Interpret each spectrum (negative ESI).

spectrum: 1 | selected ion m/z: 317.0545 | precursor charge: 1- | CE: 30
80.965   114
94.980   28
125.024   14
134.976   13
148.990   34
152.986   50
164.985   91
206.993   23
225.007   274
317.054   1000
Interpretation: Likely formula C9H18O10S ([M-H]-, ion C9H17O10S-). Confidence 0.99. Eluted at 5.8 min.
Candidates for C9H18O10S [M-H]-, with the chance of each: O=S(=O)(O)CC1OC(OCC(O)CO)C(O)C(O)C1O: 44%; O=S(=O)(O)CC1OC(OC(CO)CO)C(O)C(O)C1O: 19%; other: 37%
Peaks: 317.054 precursor; 225.007 C6H9O7S- loss of C3H8O3; 164.985 C4H5O5S-; 152.986 C3H5O5S-; 148.990 C4H5O4S-; 134.976 C3H3O4S-; 125.024 C6H5O3-; 94.980 CH3O3S-; 80.965 HO3S-

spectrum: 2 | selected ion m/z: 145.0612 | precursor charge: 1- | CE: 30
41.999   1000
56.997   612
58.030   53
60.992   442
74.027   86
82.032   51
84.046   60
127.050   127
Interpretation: Ion formula C5H9N2O3-; adduct and structure open. Likely class: Carboxylic acids and derivatives. Confidence 1.00. Eluted at 6.1 min.
Peaks: 127.050 C5H7N2O2- loss of H2O; 84.046 C4H6NO- loss of CH3NO2; 60.992 CHO3- loss of C4H8N2; 58.030 C2H4NO- loss of C3H5NO2; 56.997 C2HO2- loss of C3H8N2O; 41.999 CNO-

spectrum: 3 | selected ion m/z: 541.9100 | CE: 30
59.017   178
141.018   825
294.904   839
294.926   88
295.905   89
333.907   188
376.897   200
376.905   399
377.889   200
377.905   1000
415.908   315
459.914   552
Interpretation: No confident match or formula. Eluted at 6.1 min.

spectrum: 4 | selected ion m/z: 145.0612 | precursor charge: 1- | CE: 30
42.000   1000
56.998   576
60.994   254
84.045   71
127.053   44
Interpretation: Level 3: C5H10N2O3 | [M-H]- | Glutamine or isomer | N=C(O)CCC(N)C(=O)O. (Organic acids and derivatives / Carboxylic acids and derivatives). Eluted at 6.1 min.
Peaks: 127.053 C5H7N2O2- loss of H2O; 84.045 C4H6NO- loss of CH3NO2; 42.000 CNO-

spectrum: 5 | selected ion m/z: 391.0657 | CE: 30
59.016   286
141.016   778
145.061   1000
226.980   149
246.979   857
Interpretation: Unassigned. Eluted at 6.1 min.

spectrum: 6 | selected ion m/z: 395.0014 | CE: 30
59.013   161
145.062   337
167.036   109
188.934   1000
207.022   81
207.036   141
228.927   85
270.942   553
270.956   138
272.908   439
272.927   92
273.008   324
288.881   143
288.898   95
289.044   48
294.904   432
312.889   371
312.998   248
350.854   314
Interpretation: No annotation. Eluted at 6.1 min.

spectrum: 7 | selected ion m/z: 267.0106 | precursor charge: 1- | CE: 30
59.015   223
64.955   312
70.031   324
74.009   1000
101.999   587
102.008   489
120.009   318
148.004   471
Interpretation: Likely formula C7H12N2O5S2 ([M-H]-, ion C7H11N2O5S2-). Likely class: Carboxylic acids and derivatives. Confidence 0.97. Eluted at 6.2 min.
Candidates for C7H12N2O5S2 [M-H]-, with the chance of each: NC(CSSCC(NC=O)C(=O)O)C(=O)O (in silico): 17%; NC(CSSCC(N)(C=O)C(=O)O)C(=O)O: 5%; NC(CSSC(C=O)C(N)C(=O)O)C(=O)O: 4%; other: 74%
Peaks: 74.009 C2H4NS-; 70.031 C3H4NO-; 59.015 C2H3O2-

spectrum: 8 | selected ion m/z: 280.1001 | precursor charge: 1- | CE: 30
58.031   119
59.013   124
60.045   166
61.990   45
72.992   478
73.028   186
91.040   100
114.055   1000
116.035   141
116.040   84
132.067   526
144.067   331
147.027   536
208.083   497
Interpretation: Ion formula C10H18NO8-; adduct and structure open. Confidence 0.97. Eluted at 6.4 min.
Peaks: 208.083 C7H14NO6- loss of C3H4O2; 144.067 C6H10NO3-; 132.067 C5H10NO3-; 116.035 C4H6NO3-; 114.055 C5H8NO2-; 91.040 C3H7O3-; 73.028 C3H5O2-; 72.992 C2HO3-; 60.045 C2H6NO-; 59.013 C2H3O2-; 58.031 C2H4NO-

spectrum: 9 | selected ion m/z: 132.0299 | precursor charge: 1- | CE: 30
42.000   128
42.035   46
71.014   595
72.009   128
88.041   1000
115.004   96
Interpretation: Ion formula C4H6NO4-; adduct and structure open. Likely class: Carboxylic acids and derivatives. Confidence 1.00. Eluted at 6.5 min.
Peaks: 115.004 C4H3O4- loss of NH3; 88.041 C3H6NO2- loss of CO2; 72.009 C2H2NO2- loss of C2H4O2; 71.014 C3H3O2- loss of CH3NO2; 42.035 C2H4N- loss of C2H2O4; 42.000 CNO- loss of C3H6O3

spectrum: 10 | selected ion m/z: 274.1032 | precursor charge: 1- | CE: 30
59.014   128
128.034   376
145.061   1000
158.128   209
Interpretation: Ion formula C10H16N3O6-; adduct and structure open. Likely class: Carboxylic acids and derivatives. Confidence 0.99. Eluted at 6.6 min.
Peaks: 158.128 C7H16N3O-; 145.061 C5H9N2O3-; 128.034 C5H6NO3-; 59.014 C2H3O2-

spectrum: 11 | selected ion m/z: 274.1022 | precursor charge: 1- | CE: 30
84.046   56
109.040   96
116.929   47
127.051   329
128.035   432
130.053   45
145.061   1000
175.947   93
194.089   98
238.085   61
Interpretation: Ion formula C10H16N3O6-; adduct and structure open. Likely class: Carboxylic acids and derivatives. Confidence 1.00. Eluted at 6.9 min.
Peaks: 238.085 C10H12N3O4- loss of 2 H2O; 145.061 C5H9N2O3-; 128.035 C5H6NO3-; 127.051 C5H7N2O2-; 109.040 C5H5N2O-; 84.046 C4H6NO-

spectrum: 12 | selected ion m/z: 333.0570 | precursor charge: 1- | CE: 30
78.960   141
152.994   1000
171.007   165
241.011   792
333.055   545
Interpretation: Likely formula C9H19O11P ([M-H]-, ion C9H18O11P-). Likely class: Glycerophospholipids. Confidence 1.00. Eluted at 6.9 min.
Candidates for C9H19O11P [M-H]-, with the chance of each: Glycerylphosphoinositol, O=P(O)(OCC(O)CO)OC1C(O)C(O)C(O)C(O)C1O: 49%; O=P(O)(OCC(O)CO)OC1OC(CO)C(O)C(O)C1O: 7%; O=P(O)(OC(CO)CO)OC1C(O)C(O)C(O)C(O)C1O (in silico): 3%; other: 41%
Peaks: 333.055 precursor; 241.011 C6H10O8P- loss of C3H8O3; 171.007 C3H8O6P-; 152.994 C3H6O5P-; 78.960 O3P-

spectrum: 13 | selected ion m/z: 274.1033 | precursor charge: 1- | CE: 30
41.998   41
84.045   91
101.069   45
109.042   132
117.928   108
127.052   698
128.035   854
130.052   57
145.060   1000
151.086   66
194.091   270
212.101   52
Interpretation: Ion formula C10H16N3O6-; adduct and structure open. Likely class: Carboxylic acids and derivatives. Confidence 1.00. Eluted at 6.9 min.
Peaks: 151.086 C8H11N2O-; 145.060 C5H9N2O3-; 130.052 C5H8NO3-; 128.035 C5H6NO3-; 127.052 C5H7N2O2-; 109.042 C5H5N2O-; 84.045 C4H6NO-; 41.998 CNO-

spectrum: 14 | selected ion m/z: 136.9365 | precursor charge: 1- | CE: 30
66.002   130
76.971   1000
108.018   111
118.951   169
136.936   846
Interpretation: Likely formula C2H2O3S2 ([M-H]-, ion C2HO3S2-). Confidence 0.97. Eluted at 7.0 min.
Candidates for C2H2O3S2 [M-H]-, with the chance of each: sulfanylcarbonyloxymethanethioic S-acid, O=C(S)OC(=O)S: 18%; sulfinyl(sulfinylmethoxy)methane, O=S=COC=S=O: 3%; other: 79%
Peaks: 136.936 precursor; 76.971 CHO2S- loss of COS

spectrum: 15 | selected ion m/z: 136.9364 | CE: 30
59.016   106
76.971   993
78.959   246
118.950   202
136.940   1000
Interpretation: No annotation. Eluted at 7.1 min.

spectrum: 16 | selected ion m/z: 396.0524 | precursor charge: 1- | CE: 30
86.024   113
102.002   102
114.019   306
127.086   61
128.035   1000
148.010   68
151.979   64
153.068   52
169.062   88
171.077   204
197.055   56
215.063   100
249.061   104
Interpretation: Likely formula C12H19N3O8S2 ([M-H]-, ion C12H18N3O8S2-). Likely class: Carboxylic acids and derivatives. Confidence 0.99. Eluted at 7.1 min.
Candidates for C12H19N3O8S2 [M-H]-, with the chance of each: NC(CCC(=O)NC(CSSCC(NC=O)C(=O)O)C(=O)O)C(=O)O (in silico): 16%; other: 84%
Peaks: 215.063 C12H11N2S-; 171.077 C7H11N2O3-; 169.062 C7H9N2O3-; 153.068 C7H9N2O2-; 128.035 C5H6NO3-; 127.086 C6H11N2O-; 114.019 C4H4NO3-; 102.002 C3H4NOS-; 86.024 C3H4NO2-

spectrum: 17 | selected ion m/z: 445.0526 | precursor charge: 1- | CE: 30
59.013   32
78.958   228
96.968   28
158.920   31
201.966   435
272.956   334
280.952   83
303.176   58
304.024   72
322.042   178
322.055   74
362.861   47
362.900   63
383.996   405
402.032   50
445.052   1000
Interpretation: [M-H]- of C11H20N4O11P2: Cdp-ethanolamine, NCCOP(=O)(O)OP(=O)(O)OCC1OC(n2ccc(N)nc2=O)C(O)C1O, or an isomer much like it. Likely class: Pyrimidine nucleotides. Confidence 0.98. Eluted at 7.2 min.
Candidates for C11H20N4O11P2 [M-H]-, with the chance of each: Cdp-ethanolamine, NCCOP(=O)(O)OP(=O)(O)OCC1OC(n2ccc(N)nc2=O)C(O)C1O: 47%; other: 53%
Peaks: 445.052 precursor; 383.996 C9H12N3O10P2- loss of C2H7NO; 272.956 C5H7O9P2-; 96.968 H2O4P-; 78.958 O3P-; 59.013 C2H3O2-

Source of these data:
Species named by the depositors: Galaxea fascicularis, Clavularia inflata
Instrument: ABI Sciex 6600 TripleTOF
Study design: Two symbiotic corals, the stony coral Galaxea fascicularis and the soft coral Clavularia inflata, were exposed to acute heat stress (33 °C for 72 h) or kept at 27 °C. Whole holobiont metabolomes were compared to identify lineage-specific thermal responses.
Method: HILIC, negative mode
Material: whole coral holobiont
Time: 72 h
Treatment: control (27 °C)
Study: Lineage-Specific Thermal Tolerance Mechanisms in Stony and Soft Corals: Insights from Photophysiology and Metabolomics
